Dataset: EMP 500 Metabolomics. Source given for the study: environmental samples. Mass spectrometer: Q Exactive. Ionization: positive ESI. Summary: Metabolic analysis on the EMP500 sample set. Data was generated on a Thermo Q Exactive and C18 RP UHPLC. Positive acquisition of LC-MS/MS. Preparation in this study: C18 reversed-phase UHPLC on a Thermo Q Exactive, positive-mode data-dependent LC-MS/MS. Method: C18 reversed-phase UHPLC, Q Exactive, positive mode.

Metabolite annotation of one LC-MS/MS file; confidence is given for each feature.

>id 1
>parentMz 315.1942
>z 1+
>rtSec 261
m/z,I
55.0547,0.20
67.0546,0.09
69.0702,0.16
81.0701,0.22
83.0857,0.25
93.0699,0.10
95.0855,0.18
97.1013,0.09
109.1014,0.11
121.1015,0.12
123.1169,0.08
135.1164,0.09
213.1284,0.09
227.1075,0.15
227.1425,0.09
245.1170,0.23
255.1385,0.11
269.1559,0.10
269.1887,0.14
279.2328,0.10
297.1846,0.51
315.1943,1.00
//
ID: The ion is C20H27O3+. Estimated probability 1.00.
Annotated peaks: 315.1943 precursor | 297.1846 C20H25O2+ (loss of H2O) | 269.1887 C19H25O+ (loss of CH2O2) | 255.1385 C17H19O2+ (loss of C3H8O) | 245.1170 C15H17O3+ (loss of C5H10) | 227.1425 C16H19O+ (loss of C4H8O2) | 227.1075 C15H15O2+ (loss of C5H12O) | 213.1284 C15H17O+ | 135.1164 C10H15+ | 123.1169 C9H15+ | 121.1015 C9H13+ | 109.1014 C8H13+ | 97.1013 C7H13+ | 95.0855 C7H11+ | 93.0699 C7H9+ | 83.0857 C6H11+ | 81.0701 C6H9+ | 69.0702 C5H9+ | 67.0546 C5H7+ | 55.0547 C4H7+

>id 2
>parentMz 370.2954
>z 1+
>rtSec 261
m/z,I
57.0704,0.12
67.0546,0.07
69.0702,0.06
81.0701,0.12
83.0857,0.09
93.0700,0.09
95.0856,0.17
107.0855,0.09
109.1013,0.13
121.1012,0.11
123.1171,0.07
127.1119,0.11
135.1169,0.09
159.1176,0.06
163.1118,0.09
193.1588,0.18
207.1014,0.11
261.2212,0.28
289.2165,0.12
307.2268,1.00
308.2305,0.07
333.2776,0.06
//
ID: Likely formula C21H36O4 ([M+NH4]+, ion C21H40NO4+). Estimated probability 0.99.
Annotated peaks: 307.2268 C19H31O3+ (loss of C2H9NO) | 289.2165 C19H29O2+ (loss of C2H11NO2) | 261.2212 C18H29O+ | 193.1588 C13H21O+ | 163.1118 C11H15O+ | 159.1176 C12H15+ | 135.1169 C10H15+ | 127.1119 C8H15O+ | 123.1171 C9H15+ | 121.1012 C9H13+ | 109.1013 C8H13+ | 107.0855 C8H11+ | 95.0856 C7H11+ | 93.0700 C7H9+ | 83.0857 C6H11+ | 81.0701 C6H9+ | 69.0702 C5H9+ | 67.0546 C5H7+ | 57.0704 C4H9+

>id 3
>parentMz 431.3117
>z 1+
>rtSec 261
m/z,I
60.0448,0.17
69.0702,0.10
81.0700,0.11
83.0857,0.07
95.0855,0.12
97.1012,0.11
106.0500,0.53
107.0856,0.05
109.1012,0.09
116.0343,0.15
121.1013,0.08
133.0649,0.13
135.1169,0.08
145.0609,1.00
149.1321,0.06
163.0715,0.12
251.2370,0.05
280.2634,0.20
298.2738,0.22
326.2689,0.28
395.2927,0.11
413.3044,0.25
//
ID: Likely formula C22H42N2O6 ([M+H]+, ion C22H43N2O6+). Estimated probability 0.97.
Annotated peaks: 395.2927 C22H39N2O4+ (loss of 2 H2O) | 326.2689 C19H36NO3+ | 298.2738 C18H36NO2+ | 280.2634 C18H34NO+ | 251.2370 C17H31O+ | 163.0715 C5H11N2O4+ | 149.1321 C11H17+ | 145.0609 C5H9N2O3+ | 135.1169 C10H15+ | 133.0649 C9H9O+ | 121.1013 C9H13+ | 116.0343 C4H6NO3+ | 109.1012 C8H13+ | 107.0856 C8H11+ | 106.0500 C3H8NO3+ | 97.1012 C7H13+ | 95.0855 C7H11+ | 83.0857 C6H11+ | 81.0700 C6H9+ | 69.0702 C5H9+ | 60.0448 C2H6NO+
Chance of each structure for C22H42N2O6 [M+H]+: N-3-hydroxy-13-methyl-hexadecanoyl glycyl-serine, CC(C)CCCCCCCCCCCC(O)CC(=O)NCC(=O)NC(CO)C(=O)O 0.30 | CCCCCCCCCCCCCCC(O)CC(=O)NCC(=O)NC(CO)C(=O)O (in silico) 0.03 | CCCC(C)CCCCCCCCCC(O)CC(=O)NCC(=O)NC(CO)C(=O)O 0.03 | other 0.64

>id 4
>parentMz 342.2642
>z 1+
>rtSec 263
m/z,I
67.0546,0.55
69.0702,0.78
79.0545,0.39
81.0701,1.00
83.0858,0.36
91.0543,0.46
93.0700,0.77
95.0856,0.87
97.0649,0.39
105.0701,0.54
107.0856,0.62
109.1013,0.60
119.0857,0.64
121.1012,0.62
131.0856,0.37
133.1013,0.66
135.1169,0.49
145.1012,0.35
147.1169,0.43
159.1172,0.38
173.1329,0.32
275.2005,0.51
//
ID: Likely formula C19H32O4 ([M+NH4]+, ion C19H36NO4+). Estimated probability 0.98.
Annotated peaks: 275.2005 C18H27O2+ (loss of CH9NO2) | 173.1329 C13H17+ | 159.1172 C12H15+ | 147.1169 C11H15+ | 145.1012 C11H13+ | 135.1169 C10H15+ | 133.1013 C10H13+ | 131.0856 C10H11+ | 121.1012 C9H13+ | 119.0857 C9H11+ | 109.1013 C8H13+ | 107.0856 C8H11+ | 105.0701 C8H9+ | 97.0649 C6H9O+ | 95.0856 C7H11+ | 93.0700 C7H9+ | 91.0543 C7H7+ | 83.0858 C6H11+ | 81.0701 C6H9+ | 79.0545 C6H7+ | 69.0702 C5H9+ | 67.0546 C5H7+

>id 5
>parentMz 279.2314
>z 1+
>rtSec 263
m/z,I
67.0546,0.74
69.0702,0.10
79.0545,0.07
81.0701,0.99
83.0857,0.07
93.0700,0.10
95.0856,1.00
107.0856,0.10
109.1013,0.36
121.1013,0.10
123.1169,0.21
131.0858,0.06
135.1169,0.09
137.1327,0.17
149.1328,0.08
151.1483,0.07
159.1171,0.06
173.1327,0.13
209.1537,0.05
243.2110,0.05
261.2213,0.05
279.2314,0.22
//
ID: The ion is C18H31O2+. Class: Fatty Acyls. Estimated probability 1.00.
Annotated peaks: 279.2314 precursor | 261.2213 C18H29O+ (loss of H2O) | 243.2110 C18H27+ (loss of 2 H2O) | 209.1537 C13H21O2+ (loss of C5H10) | 151.1483 C11H19+ | 149.1328 C11H17+ | 137.1327 C10H17+ | 135.1169 C10H15+ | 131.0858 C10H11+ | 123.1169 C9H15+ | 121.1013 C9H13+ | 109.1013 C8H13+ | 107.0856 C8H11+ | 95.0856 C7H11+ | 93.0700 C7H9+ | 83.0857 C6H11+ | 81.0701 C6H9+ | 79.0545 C6H7+ | 69.0702 C5H9+ | 67.0546 C5H7+

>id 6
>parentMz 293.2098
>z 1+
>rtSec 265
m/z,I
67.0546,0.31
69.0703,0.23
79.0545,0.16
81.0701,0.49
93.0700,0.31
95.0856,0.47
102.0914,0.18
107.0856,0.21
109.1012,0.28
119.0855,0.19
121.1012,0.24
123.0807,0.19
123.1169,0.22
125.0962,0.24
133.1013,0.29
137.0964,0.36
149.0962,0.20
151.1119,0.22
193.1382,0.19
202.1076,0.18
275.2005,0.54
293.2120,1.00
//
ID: Tentative composition C18H29O3+. Estimated probability 0.79.
Annotated peaks: 293.2120 precursor | 275.2005 C18H27O2+ (loss of H2O) | 151.1119 C10H15O+ | 149.0962 C10H13O+ | 137.0964 C9H13O+ | 133.1013 C10H13+ | 125.0962 C8H13O+ | 123.1169 C9H15+ | 123.0807 C8H11O+ | 121.1012 C9H13+ | 119.0855 C9H11+ | 109.1012 C8H13+ | 107.0856 C8H11+ | 95.0856 C7H11+ | 93.0700 C7H9+ | 81.0701 C6H9+ | 79.0545 C6H7+ | 69.0703 C5H9+ | 67.0546 C5H7+

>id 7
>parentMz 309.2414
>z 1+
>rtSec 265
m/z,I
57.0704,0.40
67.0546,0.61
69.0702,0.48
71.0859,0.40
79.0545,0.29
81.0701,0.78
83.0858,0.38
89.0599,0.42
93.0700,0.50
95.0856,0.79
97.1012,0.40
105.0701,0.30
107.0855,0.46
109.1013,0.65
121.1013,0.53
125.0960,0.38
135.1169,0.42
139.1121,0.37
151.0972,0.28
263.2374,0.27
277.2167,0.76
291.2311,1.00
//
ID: The ion is C19H33O3+. Estimated probability 1.00.
Annotated peaks: 291.2311 C19H31O2+ (loss of H2O) | 277.2167 C18H29O2+ (loss of CH4O) | 263.2374 C18H31O+ (loss of CH2O2) | 139.1121 C9H15O+ | 135.1169 C10H15+ | 125.0960 C8H13O+ | 121.1013 C9H13+ | 109.1013 C8H13+ | 107.0855 C8H11+ | 105.0701 C8H9+ | 97.1012 C7H13+ | 95.0856 C7H11+ | 93.0700 C7H9+ | 83.0858 C6H11+ | 81.0701 C6H9+ | 79.0545 C6H7+ | 71.0859 C5H11+ | 69.0702 C5H9+ | 67.0546 C5H7+ | 57.0704 C4H9+

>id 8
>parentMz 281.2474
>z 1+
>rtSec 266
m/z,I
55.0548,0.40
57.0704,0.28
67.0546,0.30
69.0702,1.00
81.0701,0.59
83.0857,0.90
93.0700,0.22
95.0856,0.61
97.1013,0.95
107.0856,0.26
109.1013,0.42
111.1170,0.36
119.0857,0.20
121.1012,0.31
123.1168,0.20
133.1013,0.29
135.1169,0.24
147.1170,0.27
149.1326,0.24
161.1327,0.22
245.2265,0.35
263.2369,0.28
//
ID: The ion is C18H33O2+. Class: Fatty Acyls. Estimated probability 1.00.
Annotated peaks: 263.2369 C18H31O+ (loss of H2O) | 245.2265 C18H29+ (loss of 2 H2O) | 149.1326 C11H17+ | 147.1170 C11H15+ | 135.1169 C10H15+ | 133.1013 C10H13+ | 123.1168 C9H15+ | 121.1012 C9H13+ | 119.0857 C9H11+ | 111.1170 C8H15+ | 109.1013 C8H13+ | 107.0856 C8H11+ | 97.1013 C7H13+ | 95.0856 C7H11+ | 93.0700 C7H9+ | 83.0857 C6H11+ | 81.0701 C6H9+ | 69.0702 C5H9+ | 67.0546 C5H7+ | 57.0704 C4H9+ | 55.0548 C4H7+

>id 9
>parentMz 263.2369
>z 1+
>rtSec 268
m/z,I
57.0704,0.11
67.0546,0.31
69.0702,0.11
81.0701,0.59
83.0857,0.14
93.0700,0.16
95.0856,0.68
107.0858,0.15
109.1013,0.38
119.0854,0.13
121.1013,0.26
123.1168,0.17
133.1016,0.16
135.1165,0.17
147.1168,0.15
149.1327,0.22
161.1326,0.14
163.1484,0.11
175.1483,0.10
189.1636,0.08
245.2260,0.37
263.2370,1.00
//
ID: The ion is C18H31O+. Class: Fatty Acyls. Estimated probability 1.00. Co-elutes with 7, which gives this ion as a fragment: possibly formed in the source.
Annotated peaks: 263.2370 precursor | 245.2260 C18H29+ (loss of H2O) | 189.1636 C14H21+ (loss of C4H10O) | 175.1483 C13H19+ (loss of C5H12O) | 163.1484 C12H19+ | 161.1326 C12H17+ | 149.1327 C11H17+ | 147.1168 C11H15+ | 135.1165 C10H15+ | 133.1016 C10H13+ | 123.1168 C9H15+ | 121.1013 C9H13+ | 119.0854 C9H11+ | 109.1013 C8H13+ | 107.0858 C8H11+ | 95.0856 C7H11+ | 93.0700 C7H9+ | 83.0857 C6H11+ | 81.0701 C6H9+ | 69.0702 C5H9+ | 67.0546 C5H7+ | 57.0704 C4H9+

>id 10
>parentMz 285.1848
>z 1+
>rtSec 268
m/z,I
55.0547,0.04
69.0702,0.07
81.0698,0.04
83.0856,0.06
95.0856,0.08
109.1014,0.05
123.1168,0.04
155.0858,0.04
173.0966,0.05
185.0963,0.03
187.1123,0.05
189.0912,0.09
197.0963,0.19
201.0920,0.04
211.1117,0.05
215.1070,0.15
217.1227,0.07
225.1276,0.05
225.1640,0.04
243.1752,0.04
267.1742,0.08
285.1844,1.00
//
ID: The ion is C19H25O2+. Estimated probability 1.00.
Annotated peaks: 285.1844 precursor | 267.1742 C19H23O+ (loss of H2O) | 243.1752 C17H23O+ (loss of C2H2O) | 225.1640 C17H21+ (loss of C2H4O2) | 225.1276 C16H17O+ (loss of C3H8O) | 217.1227 C14H17O2+ (loss of C5H8) | 215.1070 C14H15O2+ (loss of C5H10) | 211.1117 C15H15O+ (loss of C4H10O) | 201.0920 C13H13O2+ (loss of C6H12) | 197.0963 C14H13O+ (loss of C5H12O) | 189.0912 C12H13O2+ (loss of C7H12) | 187.1123 C13H15O+ (loss of C6H10O) | 185.0963 C13H13O+ | 173.0966 C12H13O+ | 155.0858 C12H11+ | 123.1168 C9H15+ | 109.1014 C8H13+ | 95.0856 C7H11+ | 83.0856 C6H11+ | 81.0698 C6H9+ | 69.0702 C5H9+ | 55.0547 C4H7+

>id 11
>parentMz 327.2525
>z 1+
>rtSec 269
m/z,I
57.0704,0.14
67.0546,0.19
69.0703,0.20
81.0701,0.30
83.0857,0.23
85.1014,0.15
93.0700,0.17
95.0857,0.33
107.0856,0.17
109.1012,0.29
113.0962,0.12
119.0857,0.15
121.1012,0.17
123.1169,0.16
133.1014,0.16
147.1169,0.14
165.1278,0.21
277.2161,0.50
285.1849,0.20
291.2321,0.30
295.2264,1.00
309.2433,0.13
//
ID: Likely formula C19H34O4 ([M+H]+, ion C19H35O4+). Class: Fatty Acyls. Estimated probability 0.94.
Annotated peaks: 309.2433 C19H33O3+ (loss of H2O) | 295.2264 C18H31O3+ (loss of CH4O) | 291.2321 C19H31O2+ (loss of 2 H2O) | 277.2161 C18H29O2+ (loss of CH6O2) | 165.1278 C11H17O+ | 147.1169 C11H15+ | 133.1014 C10H13+ | 123.1169 C9H15+ | 121.1012 C9H13+ | 119.0857 C9H11+ | 113.0962 C7H13O+ | 109.1012 C8H13+ | 107.0856 C8H11+ | 95.0857 C7H11+ | 93.0700 C7H9+ | 85.1014 C6H13+ | 83.0857 C6H11+ | 81.0701 C6H9+ | 69.0703 C5H9+ | 67.0546 C5H7+ | 57.0704 C4H9+
Chance of each structure for C19H34O4 [M+H]+: methyl 9,12-dioxooctadecanoate, CCCCCCC(=O)CCC(=O)CCCCCCCC(=O)OC 0.22 | methyl 8,11-dioxooctadecanoate, CCCCCCCC(=O)CCC(=O)CCCCCCC(=O)OC 0.03 | other 0.75

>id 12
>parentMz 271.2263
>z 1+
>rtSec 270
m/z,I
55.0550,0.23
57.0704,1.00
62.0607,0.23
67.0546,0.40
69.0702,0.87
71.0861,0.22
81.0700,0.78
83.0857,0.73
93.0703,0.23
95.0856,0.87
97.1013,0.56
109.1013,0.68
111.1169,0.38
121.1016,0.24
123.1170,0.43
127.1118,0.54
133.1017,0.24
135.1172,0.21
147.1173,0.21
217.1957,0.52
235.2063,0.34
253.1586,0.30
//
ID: The ion is C16H31O3+. Estimated probability 0.99.
Annotated peaks: 235.2063 C16H27O+ (loss of 2 H2O) | 217.1957 C16H25+ (loss of 3 H2O) | 147.1173 C11H15+ | 135.1172 C10H15+ | 133.1017 C10H13+ | 127.1118 C8H15O+ | 123.1170 C9H15+ | 121.1016 C9H13+ | 111.1169 C8H15+ | 109.1013 C8H13+ | 97.1013 C7H13+ | 95.0856 C7H11+ | 93.0703 C7H9+ | 83.0857 C6H11+ | 81.0700 C6H9+ | 71.0861 C5H11+ | 69.0702 C5H9+ | 67.0546 C5H7+ | 57.0704 C4H9+ | 55.0550 C4H7+

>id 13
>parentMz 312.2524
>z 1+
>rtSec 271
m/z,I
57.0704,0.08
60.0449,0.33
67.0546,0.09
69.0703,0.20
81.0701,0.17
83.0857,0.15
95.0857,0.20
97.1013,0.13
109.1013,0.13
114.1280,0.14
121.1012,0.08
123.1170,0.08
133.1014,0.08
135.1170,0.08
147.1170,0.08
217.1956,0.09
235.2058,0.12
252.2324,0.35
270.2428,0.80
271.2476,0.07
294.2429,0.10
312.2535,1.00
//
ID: The ion is C18H34NO3+. Estimated probability 0.99.
Annotated peaks: 312.2535 precursor | 294.2429 C18H32NO2+ (loss of H2O) | 270.2428 C16H32NO2+ (loss of C2H2O) | 252.2324 C16H30NO+ (loss of C2H4O2) | 235.2058 C16H27O+ (loss of C2H7NO2) | 217.1956 C16H25+ (loss of C2H9NO3) | 147.1170 C11H15+ | 135.1170 C10H15+ | 133.1014 C10H13+ | 123.1170 C9H15+ | 121.1012 C9H13+ | 114.1280 C7H16N+ | 109.1013 C8H13+ | 97.1013 C7H13+ | 95.0857 C7H11+ | 83.0857 C6H11+ | 81.0701 C6H9+ | 69.0703 C5H9+ | 67.0546 C5H7+ | 60.0449 C2H6NO+ | 57.0704 C4H9+

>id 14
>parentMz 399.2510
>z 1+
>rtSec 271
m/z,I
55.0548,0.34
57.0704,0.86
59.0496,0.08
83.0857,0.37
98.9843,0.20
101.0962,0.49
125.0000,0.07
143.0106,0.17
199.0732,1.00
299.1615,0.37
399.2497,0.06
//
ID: Best structure, with high confidence: Tri(butoxyethyl)phosphate, CCCCOCCOP(=O)(OCCOCCCC)OCCOCCCC (C18H39O7P, [M+H]+). Class: Organic phosphoric acids and derivatives. Estimated probability 0.97.
Annotated peaks: 399.2497 precursor | 299.1615 C12H28O6P+ (*OP(=O)(OCCOCCCC)OCCOCCCC) | 199.0732 C6H16O5P+ | 143.0106 C2H8O5P+ | 125.0000 C2H6O4P+ | 101.0962 C6H13O+ (*CCOCCCC) | 98.9843 H4O4P+ | 83.0857 C6H11+ | 59.0496 C3H7O+ | 57.0704 C4H9+ (*CCCC) | 55.0548 C4H7+
Chance of each structure for C18H39O7P [M+H]+: Tri(butoxyethyl)phosphate, CCCCOCCOP(=O)(OCCOCCCC)OCCOCCCC 0.97 | other 0.03

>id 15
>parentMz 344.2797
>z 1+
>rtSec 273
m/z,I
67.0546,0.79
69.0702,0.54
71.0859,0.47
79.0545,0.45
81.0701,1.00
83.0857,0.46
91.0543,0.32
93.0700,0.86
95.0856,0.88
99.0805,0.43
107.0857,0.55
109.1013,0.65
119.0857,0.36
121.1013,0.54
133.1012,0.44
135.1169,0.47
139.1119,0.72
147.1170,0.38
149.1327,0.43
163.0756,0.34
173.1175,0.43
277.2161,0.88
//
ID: Likely formula C19H34O4 ([M+NH4]+, ion C19H38NO4+). Class: Fatty Acyls. Estimated probability 0.97.
Annotated peaks: 277.2161 C18H29O2+ (loss of CH9NO2) | 173.1175 C9H17O3+ | 163.0756 C10H11O2+ | 149.1327 C11H17+ | 147.1170 C11H15+ | 139.1119 C9H15O+ | 135.1169 C10H15+ | 133.1012 C10H13+ | 121.1013 C9H13+ | 119.0857 C9H11+ | 109.1013 C8H13+ | 107.0857 C8H11+ | 99.0805 C6H11O+ | 95.0856 C7H11+ | 93.0700 C7H9+ | 91.0543 C7H7+ | 83.0857 C6H11+ | 81.0701 C6H9+ | 79.0545 C6H7+ | 71.0859 C5H11+ | 69.0702 C5H9+ | 67.0546 C5H7+

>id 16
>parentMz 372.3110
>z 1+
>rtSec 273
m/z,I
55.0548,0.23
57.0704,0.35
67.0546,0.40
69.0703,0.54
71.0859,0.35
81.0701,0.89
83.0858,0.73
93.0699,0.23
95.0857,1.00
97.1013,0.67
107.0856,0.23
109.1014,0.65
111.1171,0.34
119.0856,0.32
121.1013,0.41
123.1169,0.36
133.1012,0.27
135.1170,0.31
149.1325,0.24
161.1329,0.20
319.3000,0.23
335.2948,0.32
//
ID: Likely formula C21H38O4 ([M+NH4]+, ion C21H42NO4+). Class: Fatty Acyls. Estimated probability 0.89.
Annotated peaks: 161.1329 C12H17+ | 149.1325 C11H17+ | 135.1170 C10H15+ | 133.1012 C10H13+ | 123.1169 C9H15+ | 121.1013 C9H13+ | 119.0856 C9H11+ | 111.1171 C8H15+ | 109.1014 C8H13+ | 107.0856 C8H11+ | 97.1013 C7H13+ | 95.0857 C7H11+ | 93.0699 C7H9+ | 83.0858 C6H11+ | 81.0701 C6H9+ | 71.0859 C5H11+ | 69.0703 C5H9+ | 67.0546 C5H7+ | 57.0704 C4H9+ | 55.0548 C4H7+

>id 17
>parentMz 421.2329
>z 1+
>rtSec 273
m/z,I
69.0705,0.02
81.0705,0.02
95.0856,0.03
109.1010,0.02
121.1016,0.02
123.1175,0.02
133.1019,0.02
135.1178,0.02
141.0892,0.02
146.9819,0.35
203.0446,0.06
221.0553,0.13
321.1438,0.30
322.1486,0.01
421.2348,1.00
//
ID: Likely formula C18H39O7P ([M+Na]+, ion C18H39NaO7P+). Class: Organic phosphoric acids and derivatives. Estimated probability 0.97.
Annotated peaks: 421.2348 precursor | 321.1438 C12H27NaO6P+ | 221.0553 C6H15NaO5P+ | 203.0446 C6H13NaO4P+ | 146.9819 C2H5NaO4P+ | 141.0892 C6H14NaO2+ | 135.1178 C10H15+ | 133.1019 C10H13+ | 123.1175 C9H15+ | 121.1016 C9H13+ | 109.1010 C8H13+ | 95.0856 C7H11+ | 81.0705 C6H9+ | 69.0705 C5H9+
Chance of each structure for C18H39O7P [M+Na]+: Tri(butoxyethyl)phosphate, CCCCOCCOP(=O)(OCCOCCCC)OCCOCCCC 0.17 | other 0.83

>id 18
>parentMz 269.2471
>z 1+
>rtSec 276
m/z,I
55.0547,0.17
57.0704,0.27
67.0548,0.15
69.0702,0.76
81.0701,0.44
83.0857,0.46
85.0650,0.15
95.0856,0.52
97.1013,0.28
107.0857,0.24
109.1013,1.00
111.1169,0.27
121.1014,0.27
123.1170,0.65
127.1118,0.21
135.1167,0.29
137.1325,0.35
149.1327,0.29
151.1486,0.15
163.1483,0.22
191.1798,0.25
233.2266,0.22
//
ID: Likely formula C17H32O2 ([M+H]+, ion C17H33O2+). Estimated probability 0.86.
Annotated peaks: 233.2266 C17H29+ (loss of 2 H2O) | 191.1798 C14H23+ (loss of C3H10O2) | 151.1486 C11H19+ | 137.1325 C10H17+ | 135.1167 C10H15+ | 127.1118 C8H15O+ | 123.1170 C9H15+ | 121.1014 C9H13+ | 111.1169 C8H15+ | 109.1013 C8H13+ | 107.0857 C8H11+ | 97.1013 C7H13+ | 95.0856 C7H11+ | 85.0650 C5H9O+ | 83.0857 C6H11+ | 81.0701 C6H9+ | 69.0702 C5H9+ | 67.0548 C5H7+ | 57.0704 C4H9+ | 55.0547 C4H7+
Chance of each structure for C17H32O2 [M+H]+: CC(O)CC1C(C)(O)CCC2C(C)(C)CCCC21C 0.16 | other 0.84

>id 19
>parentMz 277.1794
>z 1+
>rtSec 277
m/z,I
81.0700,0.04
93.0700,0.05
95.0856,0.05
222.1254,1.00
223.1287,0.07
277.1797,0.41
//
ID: The ion is C17H25O3+. May be an in-source fragment. Estimated probability 0.90.
Annotated peaks: 277.1797 precursor | 222.1254 C13H18O3+• | 95.0856 C7H11+ | 93.0700 C7H9+ | 81.0700 C6H9+

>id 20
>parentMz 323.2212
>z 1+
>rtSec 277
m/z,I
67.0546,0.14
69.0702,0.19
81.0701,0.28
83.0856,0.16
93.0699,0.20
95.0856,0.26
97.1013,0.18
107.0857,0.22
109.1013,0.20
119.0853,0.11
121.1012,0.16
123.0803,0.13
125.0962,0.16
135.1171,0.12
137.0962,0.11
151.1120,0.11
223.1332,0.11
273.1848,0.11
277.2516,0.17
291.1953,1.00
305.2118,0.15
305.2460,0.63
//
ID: The ion is C19H31O4+. Estimated probability 1.00.
Annotated peaks: 305.2118 C19H29O3+ (loss of H2O) | 291.1953 C18H27O3+ (loss of CH4O) | 273.1848 C18H25O2+ (loss of CH6O2) | 223.1332 C13H19O3+ | 151.1120 C10H15O+ | 137.0962 C9H13O+ | 135.1171 C10H15+ | 125.0962 C8H13O+ | 123.0803 C8H11O+ | 121.1012 C9H13+ | 119.0853 C9H11+ | 109.1013 C8H13+ | 107.0857 C8H11+ | 97.1013 C7H13+ | 95.0856 C7H11+ | 93.0699 C7H9+ | 83.0856 C6H11+ | 81.0701 C6H9+ | 69.0702 C5H9+ | 67.0546 C5H7+

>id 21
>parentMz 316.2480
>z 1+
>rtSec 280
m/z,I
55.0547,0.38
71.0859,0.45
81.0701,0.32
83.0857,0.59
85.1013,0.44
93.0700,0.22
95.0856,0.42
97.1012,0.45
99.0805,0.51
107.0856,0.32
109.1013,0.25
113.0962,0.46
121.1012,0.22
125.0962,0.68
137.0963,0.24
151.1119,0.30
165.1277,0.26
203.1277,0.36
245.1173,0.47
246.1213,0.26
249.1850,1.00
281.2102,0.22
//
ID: Likely formula C17H30O4 ([M+NH4]+, ion C17H34NO4+). Estimated probability 0.96.
Annotated peaks: 281.2102 C17H29O3+ (loss of H2O + NH3) | 249.1850 C16H25O2+ (loss of CH9NO2) | 203.1277 C10H19O4+ | 165.1277 C11H17O+ | 151.1119 C10H15O+ | 137.0963 C9H13O+ | 125.0962 C8H13O+ | 121.1012 C9H13+ | 113.0962 C7H13O+ | 109.1013 C8H13+ | 107.0856 C8H11+ | 99.0805 C6H11O+ | 97.1012 C7H13+ | 95.0856 C7H11+ | 93.0700 C7H9+ | 85.1013 C6H13+ | 83.0857 C6H11+ | 81.0701 C6H9+ | 71.0859 C5H11+ | 55.0547 C4H7+

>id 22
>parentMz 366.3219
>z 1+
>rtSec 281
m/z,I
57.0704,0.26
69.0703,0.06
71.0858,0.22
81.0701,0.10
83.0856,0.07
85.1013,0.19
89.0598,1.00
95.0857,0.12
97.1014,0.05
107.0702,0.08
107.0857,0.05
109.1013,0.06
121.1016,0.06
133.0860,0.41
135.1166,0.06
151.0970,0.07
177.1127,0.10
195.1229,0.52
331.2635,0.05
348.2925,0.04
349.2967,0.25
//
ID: Likely formula C19H40O5 ([M+NH4]+, ion C19H44NO5+). Class: Organooxygen compounds. Estimated probability 0.97.
Annotated peaks: 349.2967 C19H41O5+ (loss of NH3) | 195.1229 C8H19O5+ | 151.0970 C6H15O4+ | 135.1166 C10H15+ | 121.1016 C9H13+ | 109.1013 C8H13+ | 107.0857 C8H11+ | 107.0702 C4H11O3+ | 97.1014 C7H13+ | 95.0857 C7H11+ | 85.1013 C6H13+ | 83.0856 C6H11+ | 81.0701 C6H9+ | 71.0858 C5H11+ | 69.0703 C5H9+ | 57.0704 C4H9+
Chance of each structure for C19H40O5 [M+NH4]+: 2-[2-[2-(2-undecoxyethoxy)ethoxy]ethoxy]ethanol, CCCCCCCCCCCOCCOCCOCCOCCO 0.50 | 2-[2-[2-[2-(9-methyldecoxy)ethoxy]ethoxy]ethoxy]ethanol, CC(C)CCCCCCCCOCCOCCOCCOCCO 0.04 | other 0.46

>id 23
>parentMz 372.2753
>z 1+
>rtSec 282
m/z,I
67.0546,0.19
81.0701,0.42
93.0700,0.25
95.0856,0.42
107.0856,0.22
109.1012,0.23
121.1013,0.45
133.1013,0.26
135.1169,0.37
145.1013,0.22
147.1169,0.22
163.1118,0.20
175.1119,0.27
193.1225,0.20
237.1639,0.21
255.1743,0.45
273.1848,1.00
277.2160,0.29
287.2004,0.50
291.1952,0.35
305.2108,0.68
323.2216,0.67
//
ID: Likely formula C20H34O5 ([M+NH4]+, ion C20H38NO5+). Estimated probability 0.99.
Annotated peaks: 323.2216 C19H31O4+ (loss of CH7NO) | 305.2108 C19H29O3+ (loss of CH9NO2) | 291.1952 C18H27O3+ (loss of C2H11NO2) | 287.2004 C19H27O2+ (loss of CH11NO3) | 277.2160 C18H29O2+ (loss of C2H9NO3) | 273.1848 C18H25O2+ (loss of C2H13NO3) | 255.1743 C18H23O+ | 193.1225 C12H17O2+ | 175.1119 C12H15O+ | 163.1118 C11H15O+ | 147.1169 C11H15+ | 145.1013 C11H13+ | 135.1169 C10H15+ | 133.1013 C10H13+ | 121.1013 C9H13+ | 109.1012 C8H13+ | 107.0856 C8H11+ | 95.0856 C7H11+ | 93.0700 C7H9+ | 81.0701 C6H9+ | 67.0546 C5H7+

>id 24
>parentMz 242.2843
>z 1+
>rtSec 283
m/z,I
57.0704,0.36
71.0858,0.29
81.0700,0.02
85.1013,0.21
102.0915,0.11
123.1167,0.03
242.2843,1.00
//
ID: The ion is C16H36N+. Class: Organonitrogen compounds. Estimated probability 1.00.
Annotated peaks: 242.2843 precursor | 85.1013 C6H13+ | 71.0858 C5H11+ | 57.0704 C4H9+

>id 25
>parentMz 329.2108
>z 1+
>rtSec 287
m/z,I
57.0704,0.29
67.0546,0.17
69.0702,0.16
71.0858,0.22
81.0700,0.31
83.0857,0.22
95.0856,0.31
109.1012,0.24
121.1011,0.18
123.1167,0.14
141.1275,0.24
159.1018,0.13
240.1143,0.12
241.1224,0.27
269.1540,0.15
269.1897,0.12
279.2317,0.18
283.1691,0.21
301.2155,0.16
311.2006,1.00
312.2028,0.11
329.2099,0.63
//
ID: The ion is C21H29O3+. Estimated probability 0.99.
Annotated peaks: 329.2099 precursor | 311.2006 C21H27O2+ (loss of H2O) | 301.2155 C20H29O2+ (loss of CO) | 283.1691 C19H23O2+ (loss of C2H6O) | 269.1897 C19H25O+ (loss of C2H4O2) | 269.1540 C18H21O2+ (loss of C3H8O) | 241.1224 C16H17O2+ (loss of C5H12O) | 240.1143 C16H16O2+• | 159.1018 C8H15O3+ | 141.1275 C9H17O+ | 123.1167 C9H15+ | 121.1011 C9H13+ | 109.1012 C8H13+ | 95.0856 C7H11+ | 83.0857 C6H11+ | 81.0700 C6H9+ | 71.0858 C5H11+ | 69.0702 C5H9+ | 67.0546 C5H7+ | 57.0704 C4H9+
